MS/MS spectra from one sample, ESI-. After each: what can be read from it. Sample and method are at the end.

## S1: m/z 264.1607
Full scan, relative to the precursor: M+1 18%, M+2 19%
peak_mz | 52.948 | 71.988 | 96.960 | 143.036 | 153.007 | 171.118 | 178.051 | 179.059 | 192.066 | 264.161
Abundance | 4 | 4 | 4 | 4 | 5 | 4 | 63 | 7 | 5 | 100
assignment | - | - | - | - | - | C13H15- | C9H8NO3- | C9H9NO3-• | - | C15H22NO3- (precursor)
Interpretation: Likely formula C15H23NO3 ([M-H]-, ion C15H22NO3-). It comes off at 45 s. CE 40.

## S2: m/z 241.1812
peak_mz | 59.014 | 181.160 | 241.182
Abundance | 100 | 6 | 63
assignment | C2H3O2- | C12H21O- | C14H25O3- (precursor)
Interpretation: Likely formula C14H26O3 ([M-H]-, ion C14H25O3-). It comes off at 76 s. CE 40.

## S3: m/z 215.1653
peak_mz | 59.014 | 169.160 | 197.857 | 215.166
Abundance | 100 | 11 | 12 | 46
assignment | C2H3O2- | C11H21O- | - | C12H23O3- (precursor)
Interpretation: The ion is C12H23O3-. It comes off at 81 s. CE 40.

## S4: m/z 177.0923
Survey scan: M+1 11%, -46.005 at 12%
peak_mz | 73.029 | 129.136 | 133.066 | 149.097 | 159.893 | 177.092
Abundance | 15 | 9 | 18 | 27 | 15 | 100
assignment | C3H5O2- | - | C9H9O- | C10H13O- | - | C11H13O2- (precursor)
Interpretation: The ion is C11H13O2-. It comes off at 54 s. CE 40.

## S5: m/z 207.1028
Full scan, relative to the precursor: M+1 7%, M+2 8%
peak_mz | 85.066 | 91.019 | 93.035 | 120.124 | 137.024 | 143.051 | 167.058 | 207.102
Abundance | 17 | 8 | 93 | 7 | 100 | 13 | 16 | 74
assignment | C5H9O- | - | C6H5O- | - | C7H5O3- | C10H7O- | - | C12H15O3- (precursor)
Interpretation: Likely formula C12H16O3 ([M-H]-, ion C12H15O3-). Class: Benzene and substituted derivatives. It comes off at 29 s. CE 40.
Candidates for C12H16O3 [M-H]-, with the chance of each: Isoamyl salicylate, CC(C)CCOC(=O)c1ccccc1O (0.32) | Amyl salicylate, CCCCCOC(=O)c1ccccc1O (0.21) | 2-methylbutyl 2-hydroxybenzoate, CCC(C)COC(=O)c1ccccc1O (0.04) | not listed (0.43)

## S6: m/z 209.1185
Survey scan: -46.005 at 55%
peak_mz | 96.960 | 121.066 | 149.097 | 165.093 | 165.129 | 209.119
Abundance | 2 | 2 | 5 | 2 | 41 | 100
assignment | - | C8H9O- | C10H13O- | - | C11H17O- | C12H17O3- (precursor)
Interpretation: The ion is C12H17O3-. It comes off at 81 s. CE 40.

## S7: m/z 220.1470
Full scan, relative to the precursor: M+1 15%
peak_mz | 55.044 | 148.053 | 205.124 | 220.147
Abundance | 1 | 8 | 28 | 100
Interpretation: Unassigned. It comes off at 56 s. CE 40.

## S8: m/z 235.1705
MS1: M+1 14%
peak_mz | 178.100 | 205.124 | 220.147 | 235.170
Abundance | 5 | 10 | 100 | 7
assignment | - | C13H17O2- | C14H20O2-• | C15H23O2- (precursor)
Interpretation: Likely formula C15H24O2 ([M-H]-, ion C15H23O2-). Class: Phenols. It comes off at 45 s. CE 40.
Candidates for C15H24O2 [M-H]-, with the chance of each: 2,6-di-tert-butyl-4-methoxyphenol, COc1cc(C(C)(C)C)c(O)c(C(C)(C)C)c1 (0.31) | 2,5-Di-tert-butyl-4-methoxyphenol, COc1cc(C(C)(C)C)c(O)cc1C(C)(C)C (0.16) | not listed (0.53)

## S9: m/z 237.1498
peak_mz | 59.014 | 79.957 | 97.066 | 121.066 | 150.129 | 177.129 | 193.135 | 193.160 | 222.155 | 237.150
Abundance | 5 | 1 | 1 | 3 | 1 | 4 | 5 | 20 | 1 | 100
assignment | C2H3O2- | - | C6H9O- | C8H9O- | - | C12H17O- | - | C13H21O- | - | C14H21O3- (precursor)
Interpretation: The ion is C14H21O3-. It comes off at 77 s. CE 40.

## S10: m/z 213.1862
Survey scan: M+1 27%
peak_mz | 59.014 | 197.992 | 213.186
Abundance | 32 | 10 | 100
assignment | C2H3O2- | - | C13H25O2- (precursor)
Interpretation: Likely formula C13H26O2 ([M-H]-, ion C13H25O2-). It comes off at 79 s. CE 40.

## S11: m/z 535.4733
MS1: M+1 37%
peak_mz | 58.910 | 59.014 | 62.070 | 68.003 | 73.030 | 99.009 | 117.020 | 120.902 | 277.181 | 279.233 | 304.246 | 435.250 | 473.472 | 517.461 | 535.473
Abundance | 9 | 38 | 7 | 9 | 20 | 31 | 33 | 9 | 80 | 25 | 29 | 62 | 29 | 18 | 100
assignment | - | C2H3O2- | - | - | C3H5O2- | C4H3O3- | C4H5O4- | - | C17H25O3- | C18H31O2- | - | - | C33H61O- | C34H61O3- | C34H63O4- (precursor)
Interpretation: Likely formula C34H64O4 ([M-H]-, ion C34H63O4-). It comes off at 79 s. CE 40.

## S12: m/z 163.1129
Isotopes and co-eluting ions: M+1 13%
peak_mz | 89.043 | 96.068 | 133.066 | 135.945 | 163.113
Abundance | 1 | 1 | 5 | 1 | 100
assignment | - | - | C9H9O- | - | C11H15O- (precursor)
Interpretation: Likely formula C11H16O ([M-H]-, ion C11H15O-). It comes off at 45 s. CE 40.
Candidates for C11H16O [M-H]-, with the chance of each: 4-tert-Amylphenol, CCC(C)(C)c1ccc(O)cc1 (0.35) | not listed (0.65)

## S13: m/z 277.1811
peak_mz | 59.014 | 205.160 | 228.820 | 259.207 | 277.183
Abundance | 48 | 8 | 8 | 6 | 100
assignment | C2H3O2- | C14H21O- | - | - | C17H25O3- (precursor)
Interpretation: Likely formula C17H26O3 ([M-H]-, ion C17H25O3-). It comes off at 77 s. CE 40.

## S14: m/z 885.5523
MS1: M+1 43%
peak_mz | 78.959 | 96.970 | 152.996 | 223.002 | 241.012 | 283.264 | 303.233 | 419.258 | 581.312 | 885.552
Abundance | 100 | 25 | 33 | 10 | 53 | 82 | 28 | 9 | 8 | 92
assignment | O3P- | H2O4P- | C3H6O5P- | C6H8O7P- | C6H10O8P- | C18H35O2- | C20H31O2- | C21H40O6P- | - | C47H82O13P- (precursor)
Interpretation: Lipid: PI 18:0_20:4 (C47H83O13P, [M-H]-). Chain lengths come from the fragments; sn-positions and double-bond positions are open. It comes off at 75 s. CE 40.

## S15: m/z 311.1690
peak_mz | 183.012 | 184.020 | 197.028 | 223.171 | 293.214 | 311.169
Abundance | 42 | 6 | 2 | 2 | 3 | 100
assignment | C8H7O3S- | C8H8O3S-• | C9H9O3S- | C14H23O2- | - | C17H27O3S- (precursor)
Interpretation: Likely formula C17H28O3S ([M-H]-, ion C17H27O3S-). Class: Benzene and substituted derivatives. It comes off at 81 s. CE 40.
Candidates for C17H28O3S [M-H]-, with the chance of each: 4-undecan-3-ylbenzenesulfonic acid, CCCCCCCCC(CC)c1ccc(S(=O)(=O)O)cc1 (0.13) | 4-undecan-6-ylbenzenesulfonic acid, CCCCCC(CCCCC)c1ccc(S(=O)(=O)O)cc1 (0.11) | C11-LAS, CCCCCCC(CCCC)c1ccc(S(=O)(=O)O)cc1 (0.07) | 4-undecan-2-ylbenzenesulfonic acid, CCCCCCCCCC(C)c1ccc(S(=O)(=O)O)cc1 (0.07) | not listed (0.62)

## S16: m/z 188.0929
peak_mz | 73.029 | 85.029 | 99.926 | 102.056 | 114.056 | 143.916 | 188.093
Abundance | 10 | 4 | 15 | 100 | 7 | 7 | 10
assignment | C3H5O2- | C4H5O2- | - | C4H8NO2- | C5H8NO2- | - | C8H14NO4- (precursor)
Interpretation: Likely formula C8H15NO4 ([M-H]-, ion C8H14NO4-). Class: Carboxylic acids and derivatives. It comes off at 40 s. CE 40.
Candidates for C8H15NO4 [M-H]-, with the chance of each: 3-(2-carboxypropylamino)-2-methylpropanoic acid, CC(CNCC(C)C(=O)O)C(=O)O (0.28) | methyl 3-[(3-methoxy-3-oxopropyl)amino]propanoate, COC(=O)CCNCCC(=O)OC (0.05) | not listed (0.67)

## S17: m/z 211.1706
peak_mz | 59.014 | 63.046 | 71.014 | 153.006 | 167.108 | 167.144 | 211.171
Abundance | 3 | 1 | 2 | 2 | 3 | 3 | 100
assignment | C2H3O2- | C2H7O2- | C3H3O2- | - | C10H15O2- | C11H19O- | C13H23O2- (precursor)
Interpretation: Likely formula C13H24O2 ([M-H]-, ion C13H23O2-). It comes off at 78 s. CE 40.

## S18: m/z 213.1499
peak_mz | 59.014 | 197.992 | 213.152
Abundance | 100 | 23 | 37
assignment | C2H3O2- | - | C12H21O3- (precursor)
Interpretation: Likely formula C12H22O3 ([M-H]-, ion C12H21O3-). It comes off at 80 s. CE 40.

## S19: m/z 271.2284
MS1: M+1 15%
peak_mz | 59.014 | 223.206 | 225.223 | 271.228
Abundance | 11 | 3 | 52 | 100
assignment | C2H3O2- | C15H27O- | C15H29O- | C16H31O3- (precursor)
Interpretation: The ion is C16H31O3-. Class: Fatty Acyls. It comes off at 76 s. CE 40.

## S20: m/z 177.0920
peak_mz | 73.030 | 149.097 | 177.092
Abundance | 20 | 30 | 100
assignment | C3H5O2- | C10H13O- | C11H13O2- (precursor)
Interpretation: Likely formula C11H14O2 ([M-H]-, ion C11H13O2-). It comes off at 34 s. CE 40.
Candidates for C11H14O2 [M-H]-, with the chance of each: 4-tert-Butylbenzoic acid, CC(C)(C)c1ccc(C(=O)O)cc1 (0.12) | 3-tert-Butyl-2-hydroxybenzaldehyde, CC(C)(C)c1cccc(C=O)c1O (0.03) | not listed (0.85)

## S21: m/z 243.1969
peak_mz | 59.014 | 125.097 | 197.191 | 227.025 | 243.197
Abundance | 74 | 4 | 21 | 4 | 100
assignment | C2H3O2- | C8H13O- | C13H25O- | - | C14H27O3- (precursor)
Interpretation: The ion is C14H27O3-. It comes off at 80 s. CE 40.

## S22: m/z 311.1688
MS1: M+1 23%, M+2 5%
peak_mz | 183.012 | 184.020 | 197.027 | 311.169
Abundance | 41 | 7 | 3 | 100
assignment | C8H7O3S- | C8H8O3S-• | C9H9O3S- | C17H27O3S- (precursor)
Interpretation: Likely formula C17H28O3S ([M-H]-, ion C17H27O3S-). Class: Benzene and substituted derivatives. It comes off at 25 s. CE 40.
Candidates for C17H28O3S [M-H]-, with the chance of each: 4-undecan-3-ylbenzenesulfonic acid, CCCCCCCCC(CC)c1ccc(S(=O)(=O)O)cc1 (0.13) | 4-undecan-6-ylbenzenesulfonic acid, CCCCCC(CCCCC)c1ccc(S(=O)(=O)O)cc1 (0.11) | C11-LAS, CCCCCCC(CCCC)c1ccc(S(=O)(=O)O)cc1 (0.07) | 4-undecan-2-ylbenzenesulfonic acid, CCCCCCCCCC(C)c1ccc(S(=O)(=O)O)cc1 (0.07) | not listed (0.62)

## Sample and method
MS platform: Thermo Q Exactive HF-X Orbitrap
Run details: run type: pooled QC; method: negative ion data-dependent MS/MS; chromatography: HILIC; SeQuant ZIC- pHILIC (150 x 2.1mm,5um); material: Blood (serum)
Project: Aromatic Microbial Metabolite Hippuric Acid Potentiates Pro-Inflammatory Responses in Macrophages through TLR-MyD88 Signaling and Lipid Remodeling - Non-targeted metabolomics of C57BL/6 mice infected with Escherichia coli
